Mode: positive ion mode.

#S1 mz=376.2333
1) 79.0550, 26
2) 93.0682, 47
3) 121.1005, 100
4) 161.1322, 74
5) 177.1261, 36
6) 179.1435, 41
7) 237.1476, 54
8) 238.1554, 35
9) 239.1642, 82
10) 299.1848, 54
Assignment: Main product ions: 299.1848 C16H27O5+, 239.1642 C14H23O3+, 179.1435 C12H19O+, 177.1261 C12H17O+, 161.1322 C12H17+, 121.1005 C9H13+. C18H34NO7+; most likely C18H30O7 as [M+NH4]+. No structure assigned. Eluted at 3.1 min.

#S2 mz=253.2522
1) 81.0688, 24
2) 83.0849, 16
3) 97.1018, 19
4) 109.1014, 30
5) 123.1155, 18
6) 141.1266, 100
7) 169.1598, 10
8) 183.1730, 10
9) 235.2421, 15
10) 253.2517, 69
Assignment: Assigned ions: 141.1266 C9H17O+, 109.1014 C8H13+, 97.1018 C7H13+, 81.0688 C6H9+. The ion is C17H33O+. Eluted at 5.2 min.

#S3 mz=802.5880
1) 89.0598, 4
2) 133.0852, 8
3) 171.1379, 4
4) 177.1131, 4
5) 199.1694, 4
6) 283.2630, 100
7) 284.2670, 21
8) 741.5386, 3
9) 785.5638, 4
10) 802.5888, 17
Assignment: Fragments: 283.2630 C18H35O2+, 199.1694 C12H23O2+, 133.0852 C6H13O3+. C40H84NO14+; most likely C40H80O14 as [M+NH4]+. No structure assigned. Class: Fatty Acyls. Eluted at 5.5 min.
Chance of each structure for C40H80O14 [M+NH4]+: CCCCCCCCCCCCCCCC(=O)OCCOCCOCCOCCOCCOCCOCCOCCOCCOCCOCCOCCO, p=0.55; not listed, p=0.45

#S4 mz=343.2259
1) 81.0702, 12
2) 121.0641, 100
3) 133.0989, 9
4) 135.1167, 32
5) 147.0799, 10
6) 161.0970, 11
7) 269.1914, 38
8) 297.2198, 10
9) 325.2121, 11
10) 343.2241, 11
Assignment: Assigned ions: 135.1167 C10H15+, 121.0641 C8H9O+. C22H31O3+; most likely C22H30O3 as [M+H]+. No structure assigned. Eluted at 3.6 min.
Chance of each structure for C22H30O3 [M+H]+: 3-oxo-23,24-bisnorchola-1,4-dien-22-oate, CC(C(=O)O)C1CCC2C3CCC4=CC(=O)C=CC4(C)C3CCC12C, p=0.34; not listed, p=0.66

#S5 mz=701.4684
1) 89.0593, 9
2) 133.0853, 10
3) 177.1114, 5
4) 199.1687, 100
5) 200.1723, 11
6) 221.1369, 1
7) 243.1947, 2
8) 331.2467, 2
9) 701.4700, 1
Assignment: Assigned ions: 199.1687 C12H23O2+, 133.0853 C6H13O3+, 89.0593 C4H9O2+. The ion is C34H69O14+. Eluted at 3.8 min.

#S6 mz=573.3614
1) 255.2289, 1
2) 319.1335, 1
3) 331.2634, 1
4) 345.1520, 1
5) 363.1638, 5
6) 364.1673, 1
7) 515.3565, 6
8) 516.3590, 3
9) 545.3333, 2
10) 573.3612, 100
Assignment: C28H54NaO10+; most likely C28H54O10 as [M+Na]+. No structure assigned. Eluted at 5.1 min.
Chance of each structure for C28H54O10 [M+Na]+: CCCCCCCCCCCCCC(=O)OCCOCCOCCOCCOCCOCCOCC(=O)O (in silico), p=0.22; not listed, p=0.78

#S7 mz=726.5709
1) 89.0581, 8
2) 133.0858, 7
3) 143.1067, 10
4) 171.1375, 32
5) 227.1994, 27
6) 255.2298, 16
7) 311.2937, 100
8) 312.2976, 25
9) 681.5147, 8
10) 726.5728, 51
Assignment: Fragments: 311.2937 C20H39O2+, 255.2298 C16H31O2+, 227.1994 C14H27O2+, 171.1375 C10H19O2+. C38H80NO11+; most likely C38H76O11 as [M+NH4]+. No structure assigned. Eluted at 6.3 min.
Chance of each structure for C38H76O11 [M+NH4]+: CCCCCCCCCCCCCCCCCC(=O)OCCOCCOCCOCCOCCOCCOCCOCCOCCOCC, p=0.49; CCCCCCCCCCCCOCCOCCOCCOCCOCCOCCOCCOCCOCCOC(=O)CCCCCCC, p=0.10; CCCCCCCCC=CCCCCCCCCOCCOCCOCCOCCOCCOCCOCCOCCOCCOCCO, p=0.09; CCCCCCCCCCCC(=O)OCCOCCOCCOCCOCCOCCOCCOCCOCCOCCCCCCCC, p=0.03; not listed, p=0.29

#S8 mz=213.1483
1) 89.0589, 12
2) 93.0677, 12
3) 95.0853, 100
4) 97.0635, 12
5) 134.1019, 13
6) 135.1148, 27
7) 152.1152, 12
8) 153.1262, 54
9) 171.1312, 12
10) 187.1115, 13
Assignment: Fragments: 153.1262 C10H17O+, 95.0853 C7H11+. The ion is C12H21O3+. Eluted at 2.9 min.
Chance of each structure for C12H20O3 [M+H]+: [(1S,3R)-3-acetyl-3,4,4-trimethylcyclopentyl] acetate, CC(=O)OC1CC(C)(C)C(C)(C(C)=O)C1, p=0.05; CC(=O)OC1CC2(C(C)C)CCC1(C)O2, p=0.04; Vulgarole, CC(=O)OC1C(O)C2CCC1(C)C2(C)C, p=0.04; CC(=O)OC1CC2(C)CCC1C(C)(C)O2, p=0.03; not listed, p=0.84

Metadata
Organism or sample type: Homo sapiens
Instrument: maXis
Extract: 90% ethanol
Material: feces (swab extract)
Title: AMG 500 09202016
Repository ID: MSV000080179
